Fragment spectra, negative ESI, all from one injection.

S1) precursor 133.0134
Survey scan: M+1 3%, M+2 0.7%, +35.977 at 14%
> 10 % | 115.0028 [C4H3O4- loss of H2O] 71.0138 [C3H3O2- loss of CH2O3] 133.0135 [C4H5O5- (precursor)] 72.9930 [C2HO3- loss of C2H4O2]
≤ 10 % | 89.0243 [C3H5O3- loss of CO2]
Best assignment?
The ion is C4H5O5-. Estimated probability 0.92. Elutes at 7.8 min. Energy setting: 30.

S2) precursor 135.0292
> 10 % | 75.0087 [C2H3O3- loss of C2H4O2] 135.0293 [C4H7O5- (precursor)]
≤ 10 % | 130.1586 60.0606
Identity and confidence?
The ion is C4H7O5-. Estimated probability 0.92. Elutes at 7.8 min. Energy setting: 30.

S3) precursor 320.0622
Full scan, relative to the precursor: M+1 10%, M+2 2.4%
> 10 % | 110.0238 [C5H4NO2-] 240.0514 [C10H10NO6- loss of CH4O4] 128.0343 [C5H6NO3-]
≤ 10 % | 111.0080 [C5H3O3-] 302.0517 [C11H12NO9- loss of H2O] 196.0616 [C9H10NO4-] 86.0247 [C3H4NO2-] 216.0515 [C8H10NO6-] 284.0418 [C11H10NO8- loss of 2 H2O] 172.0609 [C7H10NO4-]
Identity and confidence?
Ion C11H14NO10-, likely [M-H]- of C11H15NO10; structure open. Likely class: Carboxylic acids and derivatives. Estimated probability 1.00. Elutes at 7.8 min. Energy setting: 30.
Candidates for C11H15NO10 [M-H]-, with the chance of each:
- O=C(O)CCC(NC(=O)CC(O)(CC(=O)O)C(=O)O)C(=O)O: 0.47
- O=C(O)CCC(NC(=O)C(O)(CC(=O)O)CC(=O)O)C(=O)O: 0.30
- something else: 0.23

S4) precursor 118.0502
> 10 % | 74.0247 [C2H4NO2- loss of C2H4O] 72.0091 [C2H2NO2- loss of C2H6O] 118.0506 [C4H8NO3- (precursor)] 92.8594
Annotation?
Ion C4H8NO3-, likely [M-H]- of C4H9NO3; structure open. Estimated probability 0.96. Elutes at 7.8 min. Energy setting: 30.
Candidates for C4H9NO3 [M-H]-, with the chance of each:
- threonine, CC(O)C(N)C(=O)O: 0.38
- 2,3-dihydroxybutanamide, CC(O)C(O)C(N)=O: 0.26
- O-methylserine, COCC(N)C(=O)O: 0.12
- something else: 0.24

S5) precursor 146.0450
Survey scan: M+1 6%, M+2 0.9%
> 10 % | 102.0558 [C4H8NO2- loss of CO2] 128.0346 [C5H6NO3- loss of H2O] 146.0454 [C5H8NO4- (precursor)]
Identity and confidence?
The ion is C5H8NO4-. Likely class: Carboxylic acids and derivatives. Estimated probability 1.00. Elutes at 7.8 min. Energy setting: 30.

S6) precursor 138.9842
> 10 % | 94.9950 [C2HF2O2- loss of CO2] 74.9889 [C2FO2- loss of CHFO2] 138.9843 [C3HF2O4- (precursor)]
What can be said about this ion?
Ion C3HF2O4-, likely [M-H]- of C3H2F2O4; structure open. Estimated probability 0.97. Elutes at 7.8 min. Energy setting: 30.
Candidates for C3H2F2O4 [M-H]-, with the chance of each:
- 2,2-difluoropropanedioic acid, O=C(O)C(F)(F)C(=O)O: 0.41
- something else: 0.59

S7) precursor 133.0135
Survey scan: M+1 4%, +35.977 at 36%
> 10 % | 115.0028 [C4H3O4- loss of H2O] 71.0137 [C3H3O2- loss of CH2O3] 133.0134 [C4H5O5- (precursor)] 72.9930 [C2HO3- loss of C2H4O2] 89.0245 [C3H5O3- loss of CO2]
Best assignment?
The ion is C4H5O5-. Estimated probability 0.92. Elutes at 7.8 min. Energy setting: 30.

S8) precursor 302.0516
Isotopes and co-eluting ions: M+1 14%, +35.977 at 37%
> 10 % | 110.0239 [C5H4NO2-] 240.0513 [C10H10NO6- loss of CH2O3] 128.0346 [C5H6NO3-]
≤ 10 % | 196.0614 [C9H10NO4-]
What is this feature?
Ion C11H12NO9-, likely [M-H]- of C11H13NO9; structure open. Likely class: Carboxylic acids and derivatives. Estimated probability 0.98. Elutes at 7.8 min. Energy setting: 30.
Candidates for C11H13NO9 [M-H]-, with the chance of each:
- O=C(O)CCC(C(=O)O)N1C(=O)CC(O)(CC(=O)O)C1=O: 0.12
- O=C(O)C=C(CC(=O)NC(CCC(=O)O)C(=O)O)C(=O)O (in silico): 0.11
- something else: 0.77

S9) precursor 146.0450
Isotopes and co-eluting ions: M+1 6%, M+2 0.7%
> 10 % | 102.0559 [C4H8NO2- loss of CO2] 128.0347 [C5H6NO3- loss of H2O] 146.0453 [C5H8NO4- (precursor)]
Best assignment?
C5H9NO4, seen as [M-H]-; assigned to glutamic acid, NC(CCC(=O)O)C(=O)O. Likely class: Carboxylic acids and derivatives. Estimated probability 0.96. Elutes at 7.9 min. Energy setting: 30.
Candidates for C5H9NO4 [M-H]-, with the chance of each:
- glutamic acid, NC(CCC(=O)O)C(=O)O: 0.96
- something else: 0.04

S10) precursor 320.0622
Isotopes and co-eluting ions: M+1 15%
> 10 % | 110.0238 [C5H4NO2-] 240.0515 [C10H10NO6- loss of CH4O4] 128.0344 [C5H6NO3-] 111.0077 [C5H3O3-]
≤ 10 % | 302.0522 [C11H12NO9- loss of H2O] 172.0606 [C7H10NO4-] 86.0247 [C3H4NO2-] 284.0422 [C11H10NO8- loss of 2 H2O] 196.0609 [C9H10NO4-] 301.9133 210.2397 210.2587
Annotation?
Ion C11H14NO10-, likely [M-H]- of C11H15NO10; structure open. Likely class: Carboxylic acids and derivatives. Estimated probability 1.00. Elutes at 7.9 min. Energy setting: 30.
Candidates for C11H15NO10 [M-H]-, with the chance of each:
- O=C(O)CCC(NC(=O)CC(O)(CC(=O)O)C(=O)O)C(=O)O: 0.47
- O=C(O)CCC(NC(=O)C(O)(CC(=O)O)CC(=O)O)C(=O)O: 0.30
- something else: 0.23

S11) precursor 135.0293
> 10 % | 75.0087 [C2H3O3- loss of C2H4O2] 135.0294 [C4H7O5- (precursor)] 86.0142 76.9912 58.9317
Annotation?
The ion is C4H7O5-. Estimated probability 0.99. Elutes at 7.9 min. Energy setting: 30.

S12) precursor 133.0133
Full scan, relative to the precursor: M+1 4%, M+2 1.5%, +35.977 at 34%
> 10 % | 115.0027 [C4H3O4- loss of H2O] 71.0138 [C3H3O2- loss of CH2O3] 72.9930 [C2HO3- loss of C2H4O2] 133.0133 [C4H5O5- (precursor)]
≤ 10 % | 89.0241 [C3H5O3- loss of CO2]
What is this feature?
The ion is C4H5O5-. Estimated probability 0.92. Elutes at 7.9 min. Energy setting: 30.

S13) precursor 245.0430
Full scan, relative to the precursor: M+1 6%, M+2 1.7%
> 10 % | 245.0429 [C6H14O8P- (precursor)] 152.9951 [C3H6O5P- loss of C3H8O3] 78.9590 [O3P-] 171.0058 [C3H8O6P- loss of C3H6O2]
What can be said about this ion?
The ion is C6H14O8P-. Estimated probability 1.00. Elutes at 7.9 min. Energy setting: 30.

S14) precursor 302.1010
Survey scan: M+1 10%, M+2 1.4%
> 10 % | 242.0798 [C7H17NO6P- loss of C2H4O2] 168.0425 [C4H11NO4P-] 78.9591 [O3P-] 110.0241 [C5H4NO2-]
≤ 10 % | 152.9952 [C3H6O5P-] 240.0515
Which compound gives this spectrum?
The ion is C9H21NO8P-. Likely class: Organic phosphoric acids and derivatives. Estimated probability 1.00. Elutes at 7.9 min. Energy setting: 30.
Candidates, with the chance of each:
- Glycero-3-phosphocholine, C[N+](C)(C)CCOP(=O)([O-])OCC(O)CO as [M+HCOO]-: 0.28
- CN(C)CCOP(=O)(O)OCC(O)CO as [M+CH3COO]-: 0.09
- beta-glycerylphosphocholine, C[N+](C)(C)CCOP(=O)([O-])OC(CO)CO as [M+HCOO]-: 0.05
- something else: 0.58

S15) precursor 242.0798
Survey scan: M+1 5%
> 10 % | 242.0797 [C7H17NO6P- (precursor)] 78.9590 [O3P-] 168.0424 [C4H11NO4P- loss of C3H6O2] 152.9952 [C3H6O5P- loss of C4H11NO]
≤ 10 % | 171.0061 [C3H8O6P- loss of C4H9N]
Identity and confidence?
The ion is C7H17NO6P-. Estimated probability 1.00. Elutes at 7.9 min. Energy setting: 30.

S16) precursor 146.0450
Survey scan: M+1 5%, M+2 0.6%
> 10 % | 102.0556 [C4H8NO2- loss of CO2] 128.0345 [C5H6NO3- loss of H2O] 146.0452 [C5H8NO4- (precursor)]
Which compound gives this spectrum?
The ion is C5H8NO4-. Likely class: Carboxylic acids and derivatives. Estimated probability 1.00. Elutes at 7.9 min. Energy setting: 30.

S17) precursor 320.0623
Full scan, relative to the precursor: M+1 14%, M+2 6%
> 10 % | 110.0237 [C5H4NO2-] 240.0506 [C10H10NO6- loss of CH4O4] 128.0347 [C5H6NO3-]
≤ 10 % | 216.0495 [C8H10NO6-] 73.0232
Best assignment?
Ion C11H14NO10-, likely [M-H]- of C11H15NO10; structure open. Likely class: Carboxylic acids and derivatives. Estimated probability 0.98. Elutes at 7.9 min. Energy setting: 30.
Candidates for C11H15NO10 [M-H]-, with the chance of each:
- O=C(O)CCC(NC(=O)CC(O)(CC(=O)O)C(=O)O)C(=O)O: 0.47
- O=C(O)CCC(NC(=O)C(O)(CC(=O)O)CC(=O)O)C(=O)O: 0.30
- something else: 0.23

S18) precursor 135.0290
> 10 % | 75.0088 [C2H3O3- loss of C2H4O2] 135.0290 [C4H7O5- (precursor)] 59.0136 [C2H3O2- loss of C2H4O3]
≤ 10 % | 72.9930 [C2HO3- loss of C2H6O2] 126.1392
What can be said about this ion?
The ion is C4H7O5-. Likely class: Organooxygen compounds. Estimated probability 0.99. Elutes at 8.0 min. Energy setting: 30.

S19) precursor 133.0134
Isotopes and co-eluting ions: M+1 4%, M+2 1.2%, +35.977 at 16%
> 10 % | 115.0027 [C4H3O4- loss of H2O] 71.0138 [C3H3O2- loss of CH2O3] 133.0133 [C4H5O5- (precursor)] 72.9930 [C2HO3- loss of C2H4O2]
≤ 10 % | 89.0242 [C3H5O3- loss of CO2]
Best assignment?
The ion is C4H5O5-. Estimated probability 0.92. Elutes at 8.0 min. Energy setting: 30.

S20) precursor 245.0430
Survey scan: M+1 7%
> 10 % | 245.0430 [C6H14O8P- (precursor)] 152.9951 [C3H6O5P- loss of C3H8O3] 78.9589 [O3P-] 171.0056 [C3H8O6P- loss of C3H6O2]
≤ 10 % | 204.9894 145.9126 101.0601 [C5H9O2-]
Best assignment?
The ion is C6H14O8P-. Estimated probability 1.00. Elutes at 8.0 min. Energy setting: 30.

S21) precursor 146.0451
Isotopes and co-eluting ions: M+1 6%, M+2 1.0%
> 10 % | 102.0558 [C4H8NO2- loss of CO2] 128.0346 [C5H6NO3- loss of H2O] 146.0449 [C5H8NO4- (precursor)]
What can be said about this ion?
The ion is C5H8NO4-. Likely class: Carboxylic acids and derivatives. Estimated probability 0.99. Elutes at 8.0 min. Energy setting: 30.

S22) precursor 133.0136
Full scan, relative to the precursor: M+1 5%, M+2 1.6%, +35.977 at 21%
> 10 % | 115.0030 [C4H3O4- loss of H2O] 71.0138 [C3H3O2- loss of CH2O3] 133.0135 [C4H5O5- (precursor)] 72.9928 [C2HO3- loss of C2H4O2]
≤ 10 % | 89.0246 [C3H5O3- loss of CO2] 116.0062
Identity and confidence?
The ion is C4H5O5-. Estimated probability 0.92. Elutes at 8.0 min. Energy setting: 30.

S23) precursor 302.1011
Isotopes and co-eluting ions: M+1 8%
> 10 % | 242.0800 [C7H17NO6P- loss of C2H4O2] 110.0239 [C5H4NO2-] 78.9589 [O3P-] 168.0419 [C4H11NO4P-] 128.0348 [C5H6NO3-] 152.9955 [C3H6O5P-]
≤ 10 % | 210.0687 240.0508 233.1603 210.0877 [C7H17NO4P- loss of C2H4O4] 165.8070
Which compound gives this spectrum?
The ion is C9H21NO8P-. Likely class: Organic phosphoric acids and derivatives. Estimated probability 1.00. Elutes at 8.1 min. Energy setting: 30.
Candidates, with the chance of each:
- Glycero-3-phosphocholine, C[N+](C)(C)CCOP(=O)([O-])OCC(O)CO as [M+HCOO]-: 0.28
- CN(C)CCOP(=O)(O)OCC(O)CO as [M+CH3COO]-: 0.09
- beta-glycerylphosphocholine, C[N+](C)(C)CCOP(=O)([O-])OC(CO)CO as [M+HCOO]-: 0.05
- something else: 0.58

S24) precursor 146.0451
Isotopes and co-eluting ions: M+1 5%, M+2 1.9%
> 10 % | 102.0559 [C4H8NO2- loss of CO2] 128.0347 [C5H6NO3- loss of H2O] 146.0456 [C5H8NO4- (precursor)]
≤ 10 % | 61.9883
Which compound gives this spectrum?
The ion is C5H8NO4-. Likely class: Carboxylic acids and derivatives. Estimated probability 1.00. Elutes at 8.1 min. Energy setting: 30.

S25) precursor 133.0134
> 10 % | 115.0028 [C4H3O4- loss of H2O] 71.0139 [C3H3O2- loss of CH2O3] 133.0132 [C4H5O5- (precursor)] 72.9930 [C2HO3- loss of C2H4O2]
What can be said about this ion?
The ion is C4H5O5-. Estimated probability 0.92. Elutes at 8.1 min. Energy setting: 30.

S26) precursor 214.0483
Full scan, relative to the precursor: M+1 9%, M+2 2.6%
> 10 % | 140.0109 [C2H7NO4P- loss of C3H6O2] 214.0482 [C5H13NO6P- (precursor)] 78.9590 [O3P-] 152.9952 [C3H6O5P- loss of C2H7NO]
≤ 10 % | 212.0481 146.0462
Identity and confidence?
The ion is C5H13NO6P-. Likely class: Glycerophospholipids. Estimated probability 1.00. Elutes at 8.1 min. Energy setting: 30.

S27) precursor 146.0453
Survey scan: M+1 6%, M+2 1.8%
> 10 % | 102.0556 [C4H8NO2- loss of CO2] 128.0345 [C5H6NO3- loss of H2O] 61.9882
≤ 10 % | 102.9490 146.0450 [C5H8NO4- (precursor)] 61.0415
Best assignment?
The ion is C5H8NO4-. Likely class: Carboxylic acids and derivatives. Estimated probability 1.00. Elutes at 8.1 min. Energy setting: 30.

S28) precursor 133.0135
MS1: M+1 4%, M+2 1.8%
> 10 % | 115.0030 [C4H3O4- loss of H2O] 71.0138 [C3H3O2- loss of CH2O3] 133.0138 [C4H5O5- (precursor)] 72.9930 [C2HO3- loss of C2H4O2]
≤ 10 % | 89.0246 [C3H5O3- loss of CO2] 110.9479 79.0971
Annotation?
The ion is C4H5O5-. Estimated probability 0.92. Elutes at 8.2 min. Energy setting: 30.

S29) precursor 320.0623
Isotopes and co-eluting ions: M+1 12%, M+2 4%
> 10 % | 110.0240 [C5H4NO2-] 240.0515 [C10H10NO6- loss of CH4O4] 128.0345 [C5H6NO3-]
≤ 10 % | 172.0605 [C7H10NO4-] 302.0494 [C11H12NO9- loss of H2O] 68.0405 126.8508 73.0112
Which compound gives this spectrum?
Ion C11H14NO10-, likely [M-H]- of C11H15NO10; structure open. Likely class: Carboxylic acids and derivatives. Estimated probability 0.97. Elutes at 8.2 min. Energy setting: 30.
Candidates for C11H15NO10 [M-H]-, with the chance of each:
- O=C(O)CCC(NC(=O)CC(O)(CC(=O)O)C(=O)O)C(=O)O: 0.47
- O=C(O)CCC(NC(=O)C(O)(CC(=O)O)CC(=O)O)C(=O)O: 0.30
- something else: 0.23

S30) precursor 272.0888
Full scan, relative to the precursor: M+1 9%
> 10 % | 143.0454 [C5H7N2O3-] 128.0346 [C5H6NO3-] 210.0880 [C9H12N3O3- loss of CH2O3] 99.0564 [C4H7N2O-] 74.0247 [C2H4NO2-] 272.0887 [C10H14N3O6- (precursor)] 179.0451 [C8H7N2O3- loss of C2H7NO3] 58.0296 [C2H4NO-] 254.0784 [C10H12N3O5- loss of H2O]
≤ 10 % | 86.0248 [C3H4NO2-] 146.0453 [C5H8NO4-] 87.0563 [C3H7N2O-]
Identity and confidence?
The ion is C10H14N3O6-. Likely class: Carboxylic acids and derivatives. Estimated probability 1.00. Elutes at 8.2 min. Energy setting: 30.

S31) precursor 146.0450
> 10 % | 102.0558 [C4H8NO2- loss of CO2] 128.0348 [C5H6NO3- loss of H2O] 91.1034 133.0853 68.9953
Identity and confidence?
Ion C5H8NO4-, likely [M-H]- of C5H9NO4; structure open. Estimated probability 0.98. Elutes at 8.2 min. Energy setting: 30.
Candidates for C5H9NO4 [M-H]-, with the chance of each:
- glutamic acid, NC(CCC(=O)O)C(=O)O: 0.44
- threo-beta-Methylaspartic acid, CC(C(=O)O)C(N)C(=O)O: 0.03
- something else: 0.53

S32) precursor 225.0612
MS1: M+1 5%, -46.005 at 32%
> 10 % | 179.0560 [C6H11O6- loss of CH2O2] 204.9896 120.0524 161.0453 [C6H9O5- loss of CH2O2 + H2O]
Best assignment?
The ion is C7H13O8-. Estimated probability 1.00. Elutes at 8.2 min. Energy setting: 30.

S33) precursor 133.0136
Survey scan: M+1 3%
> 10 % | 115.0030 [C4H3O4- loss of H2O] 71.0139 [C3H3O2- loss of CH2O3] 133.0138 [C4H5O5- (precursor)] 72.9931 [C2HO3- loss of C2H4O2]
≤ 10 % | 89.0244 [C3H5O3- loss of CO2]
Which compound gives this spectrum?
The ion is C4H5O5-. Estimated probability 0.92. Elutes at 8.3 min. Energy setting: 30.

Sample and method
Acquired on: Thermo Q Exactive HF hybrid Orbitrap
Study design: HEK293T cells transfected with GFP or SCCPDH-Myc were treated with DMSO or the CF corrector VX-445 to probe the off-target SCCPDH. Untargeted metabolomics tests whether SCCPDH overexpression alters amino acid metabolism and whether VX-445 gives opposite changes.
Run type: pooled QC
Run details: chromatography: HILIC; XBridge BEH Amide (100 x 2.1mm,2.5um); material: HEK cells
Title: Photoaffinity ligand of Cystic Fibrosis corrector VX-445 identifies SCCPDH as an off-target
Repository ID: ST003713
